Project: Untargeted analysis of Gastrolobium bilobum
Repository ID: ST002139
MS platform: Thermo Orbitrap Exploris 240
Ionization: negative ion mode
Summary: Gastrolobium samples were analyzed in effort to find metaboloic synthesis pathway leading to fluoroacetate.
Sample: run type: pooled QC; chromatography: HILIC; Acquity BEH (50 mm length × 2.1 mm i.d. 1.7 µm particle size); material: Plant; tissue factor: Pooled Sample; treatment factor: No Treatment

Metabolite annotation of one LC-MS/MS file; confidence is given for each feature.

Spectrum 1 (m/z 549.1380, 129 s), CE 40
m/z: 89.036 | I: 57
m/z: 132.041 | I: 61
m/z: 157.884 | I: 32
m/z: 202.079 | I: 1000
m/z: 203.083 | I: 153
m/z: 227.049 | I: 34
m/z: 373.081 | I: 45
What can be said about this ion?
No annotation.

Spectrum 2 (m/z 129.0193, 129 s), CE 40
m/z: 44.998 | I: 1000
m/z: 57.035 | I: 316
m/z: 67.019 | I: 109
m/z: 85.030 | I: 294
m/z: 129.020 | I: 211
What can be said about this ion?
Likely formula C5H6O4 ([M-H]-, ion C5H5O4-).
Peaks: 44.998 CHO2-; 57.035 C3H5O-; 67.019 C4H3O-; 85.030 C4H5O2-; 129.020 C5H5O4- (precursor)
Chance of each structure for C5H6O4 [M-H]-: O=C(O)C(O)=CC=CO (in silico) 0.14; 4-formyloxybut-2-enoic acid, O=COCC=CC(=O)O 0.09; O=C1CCC(C(=O)O)O1 0.04; 5-hydroxy-5-(hydroxymethyl)furan-2-one, O=C1C=CC(O)(CO)O1 0.03; something else 0.70

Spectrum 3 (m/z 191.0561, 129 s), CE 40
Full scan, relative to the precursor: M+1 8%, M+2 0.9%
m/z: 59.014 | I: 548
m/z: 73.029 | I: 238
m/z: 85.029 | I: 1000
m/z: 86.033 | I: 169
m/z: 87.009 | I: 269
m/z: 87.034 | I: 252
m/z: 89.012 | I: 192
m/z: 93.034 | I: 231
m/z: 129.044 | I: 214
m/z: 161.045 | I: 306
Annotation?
Likely formula C7H12O6 ([M-H]-, ion C7H11O6-).
Peaks: 59.014 C2H3O2-; 73.029 C3H5O2-; 85.029 C4H5O2-; 87.009 C3H3O3-; 93.034 C6H5O-; 161.045 C6H9O5-
Chance of each structure for C7H12O6 [M-H]-: Quinic acid, O=C(O)C1(O)CC(O)C(O)C(O)C1 0.43; 3,9-dioxabicyclo[3.3.1]nonane-1,6,7,8-tetrol, OC1C2COCC(O)(O2)C(O)C1O 0.15; 5-(hydroxymethyl)-6,8-dioxabicyclo[3.2.1]octane-2,3,4-triol, OCC12OCC(O1)C(O)C(O)C2O 0.07; something else 0.35
